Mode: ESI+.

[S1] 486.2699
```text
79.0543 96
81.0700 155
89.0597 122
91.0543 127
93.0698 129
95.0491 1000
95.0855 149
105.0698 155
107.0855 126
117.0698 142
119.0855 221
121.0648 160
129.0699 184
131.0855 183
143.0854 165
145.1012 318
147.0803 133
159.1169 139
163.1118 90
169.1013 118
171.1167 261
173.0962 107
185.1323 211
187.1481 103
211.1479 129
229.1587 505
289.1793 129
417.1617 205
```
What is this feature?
Ion C24H40NO9+, likely [M+NH4]+ of C24H36O9; structure open. RT 5.4 min.
Fragment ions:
  79.0543 = C6H7+
  81.0700 = C6H9+
  89.0597 = C4H9O2+
  91.0543 = C7H7+
  93.0698 = C7H9+
  95.0491 = C6H7O+
  95.0855 = C7H11+
  105.0698 = C8H9+
  107.0855 = C8H11+
  117.0698 = C9H9+
  119.0855 = C9H11+
  121.0648 = C8H9O+
  129.0699 = C10H9+
  131.0855 = C10H11+
  143.0854 = C11H11+
  145.1012 = C11H13+
  147.0803 = C10H11O+
  159.1169 = C12H15+
  163.1118 = C11H15O+
  169.1013 = C13H13+
  171.1167 = C13H15+
  173.0962 = C12H13O+
  185.1323 = C14H17+
  187.1481 = C14H19+
  211.1479 = C16H19+
  229.1587 = C16H21O+
  289.1793 = C18H25O3+ (loss of C6H15NO6)

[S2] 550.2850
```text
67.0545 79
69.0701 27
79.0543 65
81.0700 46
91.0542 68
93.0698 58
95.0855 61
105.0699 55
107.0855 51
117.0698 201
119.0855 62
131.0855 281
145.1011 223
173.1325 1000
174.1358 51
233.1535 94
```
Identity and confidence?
Ion C25H44NO12+, likely [M+NH4]+ of C25H40O12; structure open. RT 5.4 min.
Fragment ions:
  67.0545 = C5H7+
  79.0543 = C6H7+
  81.0700 = C6H9+
  91.0542 = C7H7+
  93.0698 = C7H9+
  95.0855 = C7H11+
  105.0699 = C8H9+
  107.0855 = C8H11+
  117.0698 = C9H9+
  119.0855 = C9H11+
  131.0855 = C10H11+
  145.1011 = C11H13+
  173.1325 = C13H17+
  233.1535 = C15H21O2+

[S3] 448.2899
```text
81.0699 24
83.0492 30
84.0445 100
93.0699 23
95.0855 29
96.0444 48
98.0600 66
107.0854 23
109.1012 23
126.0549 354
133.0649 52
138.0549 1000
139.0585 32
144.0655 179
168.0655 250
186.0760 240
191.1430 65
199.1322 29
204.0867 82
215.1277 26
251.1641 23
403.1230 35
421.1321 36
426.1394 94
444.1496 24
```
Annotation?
Ion C22H42NO8+, likely [M+H]+ of C22H41NO8; structure open. RT 5.4 min.
Fragment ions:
  84.0445 = C4H6NO+
  96.0444 = C5H6NO+
  98.0600 = C5H8NO+
  126.0549 = C6H8NO2+
  133.0649 = C9H9O+
  138.0549 = C7H8NO2+
  144.0655 = C6H10NO3+
  168.0655 = C8H10NO3+
  186.0760 = C8H12NO4+
  191.1430 = C13H19O+
  204.0867 = C8H14NO5+
Possible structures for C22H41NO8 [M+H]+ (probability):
  0.09 CC(=O)N(C(=O)CCCCCCCCCCCCCO)C1C(O)OC(CO)C(O)C1O (in silico)
  0.05 CCCCCCCCCCCC(O)CC(=O)C1(O)OC(CO)C(O)C(O)C1NC(C)=O
  0.05 CCCCCCCCCCCC(O)CC(=O)OC1OC(CO)C(O)C(O)C1NC(C)=O
  0.81 other

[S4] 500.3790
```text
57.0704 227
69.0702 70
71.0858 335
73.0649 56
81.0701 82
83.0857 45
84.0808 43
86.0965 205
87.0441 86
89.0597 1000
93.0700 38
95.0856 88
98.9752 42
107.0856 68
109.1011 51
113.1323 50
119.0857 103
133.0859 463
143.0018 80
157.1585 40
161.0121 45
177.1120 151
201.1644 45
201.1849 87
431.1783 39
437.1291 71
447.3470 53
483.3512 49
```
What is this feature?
The ion is C24H54NO9+. Likely class: Organooxygen compounds. RT 5.5 min.
Fragment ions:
  57.0704 = C4H9+
  69.0702 = C5H9+
  71.0858 = C5H11+
  73.0649 = C4H9O+
  81.0701 = C6H9+
  83.0857 = C6H11+
  87.0441 = C4H7O2+
  89.0597 = C4H9O2+
  95.0856 = C7H11+
  107.0856 = C8H11+
  109.1011 = C8H13+
  113.1323 = C8H17+
  119.0857 = C9H11+
  177.1120 = C8H17O4+
  201.1644 = C15H21+
  201.1849 = C12H25O2+
  483.3512 = C24H51O9+ (loss of NH3)

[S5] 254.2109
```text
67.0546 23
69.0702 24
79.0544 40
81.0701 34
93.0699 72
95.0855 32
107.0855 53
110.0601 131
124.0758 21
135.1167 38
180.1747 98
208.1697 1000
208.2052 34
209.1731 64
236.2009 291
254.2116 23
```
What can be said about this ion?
The ion is C15H28NO2+. RT 5.4 min.
Fragment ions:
  79.0544 = C6H7+ (loss of C9H21NO2)
  93.0699 = C7H9+ (loss of C8H19NO2)
  107.0855 = C8H11+ (loss of C7H17NO2)
  110.0601 = C6H8NO+ (loss of C9H20O)
  180.1747 = C12H22N+ (loss of C3H6O2)
  208.1697 = C13H22NO+ (loss of C2H6O)
  236.2009 = C15H26NO+ (loss of H2O)
  254.2116 = C15H28NO2+ precursor

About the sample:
Species: Homo sapiens
Acquired on: Q Exactive
Study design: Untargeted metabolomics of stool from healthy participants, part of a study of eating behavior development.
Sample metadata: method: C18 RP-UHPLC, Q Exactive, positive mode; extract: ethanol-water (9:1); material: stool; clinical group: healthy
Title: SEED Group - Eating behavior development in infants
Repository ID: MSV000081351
